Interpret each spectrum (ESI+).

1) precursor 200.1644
Major (above 50% of base peak): 81.070 [C6H9+],95.086 [C7H11+],147.117 [C11H15+]
Moderate (15-50%): 85.065 [C5H9O+],128.951,165.127 [C11H17O+],183.138 [C11H19O2+]
Minor (below 15%): 79.055 [C6H7+],83.086 [C6H11+],88.969,91.055 [C7H7+],93.070 [C7H9+],97.065 [C6H9O+],99.081 [C6H11O+],105.070 [C8H9+],107.086 [C8H11+],119.086 [C9H11+],121.101 [C9H13+],123.117 [C9H15+],135.945,137.132 [C10H17+],146.961,158.961,200.165 [C11H22NO2+ precursor]
Assignment: Ion formula C11H22NO2+; adduct and structure open. Confidence 0.96. Retention 378 s.

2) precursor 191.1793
Major (above 50% of base peak): 135.117 [C10H15+]
Moderate (15-50%): 83.086 [C6H11+],91.055 [C7H7+],93.070 [C7H9+],107.086 [C8H11+],119.086 [C9H11+],121.102 [C9H13+],191.179 [C14H23+ precursor]
Minor (below 15%): 79.055 [C6H7+],95.050,105.070 [C8H9+],120.094,123.081,133.101 [C10H13+],145.101,149.133 [C11H17+]
Assignment: Ion formula C14H23+; adduct and structure open. Possibly formed in the source. Confidence 1.00. Retention 575 s.

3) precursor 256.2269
Major (above 50% of base peak): 81.070 [C6H9+],83.086 [C6H11+],95.086 [C7H11+],97.102 [C7H13+],109.102 [C8H13+],121.101 [C9H13+],203.179 [C15H23+]
Moderate (15-50%): 79.055 [C6H7+],107.086 [C8H11+],111.117 [C8H15+],119.086 [C9H11+],123.117 [C9H15+],133.101 [C10H13+],135.117 [C10H15+],137.133 [C10H17+],139.112 [C9H15O+],147.117,165.128,221.190 [C15H25O+],232.928,239.201 [C15H27O2+],256.228 [C15H30NO2+ precursor]
Minor (below 15%): 84.960,89.060,91.055 [C7H7+],93.070 [C7H9+],105.070 [C8H9+],125.096 [C8H13O+],133.086,137.096 [C9H13O+],151.112,161.132 [C12H17+],176.938,179.179 [C13H23+],214.918,239.149
Assignment: Ion formula C15H30NO2+; adduct and structure open. Confidence 0.99. Retention 576 s.

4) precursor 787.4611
Major (above 50% of base peak): 111.081 [C7H11O+]
Moderate (15-50%): 79.055 [C6H7+],81.070 [C6H9+],85.065 [C5H9O+],93.070 [C7H9+],95.050 [C6H7O+],95.086 [C7H11+],97.065 [C6H9O+],105.070 [C8H9+],107.086 [C8H11+],109.065 [C7H9O+],119.086 [C9H11+],121.065 [C8H9O+],121.101 [C9H13+],127.075 [C7H11O2+],131.086 [C10H11+],133.101 [C10H13+],135.080 [C9H11O+],137.060 [C8H9O2+],145.101 [C11H13+],147.117 [C11H15+],151.112 [C10H15O+],157.101 [C12H13+],159.117 [C12H15+],161.096 [C11H13O+],161.132 [C12H17+],169.122 [C10H17O2+],205.159 [C14H21O+],221.117 [C13H17O3+],223.169,267.122,305.211 [C19H29O3+]
Minor (below 15%): 123.117 [C9H15+],175.112 [C12H15O+],183.117 [C14H15+],287.200 [C19H27O2+]
Assignment: Ion formula C44H67O12+; adduct and structure open. Likely class: Organooxygen compounds. Confidence 1.00. Retention 590 s.
Chance of each structure: Okadaic acid, C=C1C(O)C2OC3(CCC(C=CC(C)C4CC(C)=CC5(OC(CC(C)(O)C(=O)O)CCC5O)O4)O3)CCC2OC1C(O)CC(C)C1OC2(CCCCO2)CCC1C as [M+H-H2O]+, p=30% | C=C1C(O)C2OC3(CCC(C=CC(C)C4CC(C)=CC5(OC(CC(C)C(=O)O)CCC5=O)O4)O3)CCC2OC1C(O)CC(C)C1OC2(CCCCO2)CCC1C as [M+H]+ (in silico), p=5% | C=C1C(O)C2OC3(CCC(C=CC(C)C4CC(C)=CC5(CCC(O)C(CC(C)(O)C(=O)O)O5)O4)O3)CCC2OC1C(O)CC(C)C1OC2(CCCCO2)CCC1C as [M+H-H2O]+, p=4% | other, p=61%

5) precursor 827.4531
Major (above 50% of base peak): 827.455 [C44H68NaO13+ precursor]
Moderate (15-50%): 723.407 [C40H60NaO10+],809.444 [C44H66NaO12+]
Minor (below 15%): 443.239 [C33H31O+],571.324 [C31H48NaO8+],595.324 [C33H48NaO8+],705.396 [C40H58NaO9+],721.428 [C41H62NaO9+],781.449 [C43H66NaO11+],791.434
Assignment: C44H68O13, seen as [M+Na]+. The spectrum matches Okadaic acid, C=C1C(O)C2OC3(CCC(C=CC(C)C4CC(C)=CC5(OC(CC(C)(O)C(=O)O)CCC5O)O4)O3)CCC2OC1C(O)CC(C)C1OC2(CCCCO2)CCC1C (MSI level 2). (Organooxygen compounds). Retention 590 s.

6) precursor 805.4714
Major (above 50% of base peak): 111.081 [C7H11O+],145.101 [C11H13+]
Moderate (15-50%): 79.055 [C6H7+],81.070 [C6H9+],85.065 [C5H9O+],93.070 [C7H9+],95.050 [C6H7O+],95.086 [C7H11+],97.065 [C6H9O+],105.070 [C8H9+],107.086 [C8H11+],109.065 [C7H9O+],119.086 [C9H11+],121.065 [C8H9O+],121.101 [C9H13+],127.075 [C7H11O2+],131.086 [C10H11+],133.101 [C10H13+],135.080 [C9H11O+],137.060 [C8H9O2+],147.117 [C11H15+],151.112 [C10H15O+],157.101 [C12H13+],159.117 [C12H15+],161.096 [C11H13O+],161.132 [C12H17+],169.122 [C10H17O2+],205.159 [C14H21O+],223.169 [C14H23O2+],267.122,305.211 [C19H29O3+]
Minor (below 15%): 109.101 [C8H13+],123.081 [C8H11O+],183.117 [C14H15+],187.148 [C14H19+],287.201 [C19H27O2+]
Assignment: Level 2: Okadaic acid | C44H68O13 | [M+H]+ | O1C(C(C)CC(O)C2OC3CCC4(CCC(C=CC(C)C5CC(C)=CC6(OC(CC(C)(O)C(=O)O)CCC6O)O5)O4)OC3C(O)C2=C)C(C)CCC12CCCCO2. Compound class: Organic oxygen compounds / Organooxygen compounds. Retention 591 s.

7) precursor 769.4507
Major (above 50% of base peak): 111.081 [C7H11O+]
Moderate (15-50%): 79.055 [C6H7+],81.070 [C6H9+],85.065 [C5H9O+],93.070 [C7H9+],95.050 [C6H7O+],95.086 [C7H11+],97.065 [C6H9O+],105.070 [C8H9+],107.086 [C8H11+],109.065 [C7H9O+],119.086 [C9H11+],121.065 [C8H9O+],121.101 [C9H13+],127.075 [C7H11O2+],131.086 [C10H11+],133.101 [C10H13+],135.080 [C9H11O+],137.060 [C8H9O2+],145.101 [C11H13+],147.117 [C11H15+],151.112 [C10H15O+],157.101 [C12H13+],159.117 [C12H15+],161.096 [C11H13O+],161.132 [C12H17+],169.122 [C10H17O2+],183.117 [C14H15+],184.073 [C9H12O4+•],223.168,267.121,305.212 [C19H29O3+]
Minor (below 15%): 91.055 [C7H7+],125.060 [C7H9O2+],175.112 [C12H15O+],221.117 [C13H17O3+]
Assignment: Ion formula C44H65O11+; adduct and structure open. Likely class: Organooxygen compounds. Confidence 0.96. Retention 591 s.

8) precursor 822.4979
Major (above 50% of base peak): 111.081 [C7H11O+],145.101 [C11H13+],169.122 [C10H17O2+]
Moderate (15-50%): 81.070 [C6H9+],85.065 [C5H9O+],93.070 [C7H9+],95.050 [C6H7O+],95.086 [C7H11+],97.065 [C6H9O+],105.070 [C8H9+],107.086 [C8H11+],109.065 [C7H9O+],119.086 [C9H11+],121.065 [C8H9O+],121.101 [C9H13+],127.075 [C7H11O2+],131.086 [C10H11+],133.101 [C10H13+],135.080 [C9H11O+],137.060 [C8H9O2+],147.117 [C11H15+],151.112 [C10H15O+],157.101 [C12H13+],159.117 [C12H15+],161.096 [C11H13O+],161.132 [C12H17+],179.143 [C12H19O+],183.117 [C14H15+],205.158 [C14H21O+],223.169,267.122,287.200 [C19H27O2+],305.211 [C19H29O3+],715.420,733.431 [C44H61O9+],751.441 [C44H63O10+]
Assignment: Okadaic acid, C44H68O13, [M+NH4]+, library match (level 2). SMILES C=C1C(O)C2OC3(CCC(C=CC(C)C4CC(C)=CC5(OC(CC(C)(O)C(=O)O)CCC5O)O4)O3)CCC2OC1C(O)CC(C)C1OC2(CCCCO2)CCC1C. Class: Organic oxygen compounds / Organooxygen compounds. Retention 591 s.

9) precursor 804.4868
Major (above 50% of base peak): 111.081 [C7H11O+],267.122
Moderate (15-50%): 81.070 [C6H9+],85.065 [C5H9O+],93.071 [C7H9+],95.050 [C6H7O+],95.086 [C7H11+],97.065 [C6H9O+],105.070 [C8H9+],107.086 [C8H11+],109.065 [C7H9O+],119.086 [C9H11+],121.065 [C8H9O+],121.102 [C9H13+],127.075 [C7H11O2+],131.086 [C10H11+],133.102 [C10H13+],137.060 [C8H9O2+],145.101 [C11H13+],147.117 [C11H15+],151.112 [C10H15O+],157.102 [C12H13+],159.117 [C12H15+],161.096 [C11H13O+],161.133 [C12H17+],169.122 [C10H17O2+],175.112 [C12H15O+],179.107 [C11H15O2+],184.073 [C9H12O4+•],187.149 [C14H19+],205.159 [C14H21O+],221.118 [C13H17O3+],223.169 [C14H23O2+],305.212 [C19H29O3+],733.433 [C44H61O9+],751.441 [C44H63O10+]
Assignment: C44H70NO12+; most likely C44H66O12 as [M+NH4]+. No structure assigned. Likely class: Organooxygen compounds. Confidence 0.97. Retention 594 s.
Chance of each structure for C44H66O12 [M+NH4]+: C=C1C(O)C2OC3(CCC(C=CC(C)C4CC(C)=CC5(C=CCC(CC(C)(O)C(=O)O)O5)O4)O3)CCC2OC1C(O)CC(C)C1OC2(CCCCO2)CCC1C (in silico), p=5% | C=C1C(O)C2OC3(CCC(C=CC(C)C4CC(C)=CC5(OC(CC(C)C(=O)O)CCC5=O)O4)O3)CCC2OC1C(O)CC(C)C1OC2(CCCCO2)CCC1C (in silico), p=5% | other, p=90%

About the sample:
Mass spectrometer: Q Exactive
Sample metadata: dose: 10000 ng/mL; run type: standard; setting: coastal pier, red tide bloom; material: brevetoxin and okadaic acid standard mix
Data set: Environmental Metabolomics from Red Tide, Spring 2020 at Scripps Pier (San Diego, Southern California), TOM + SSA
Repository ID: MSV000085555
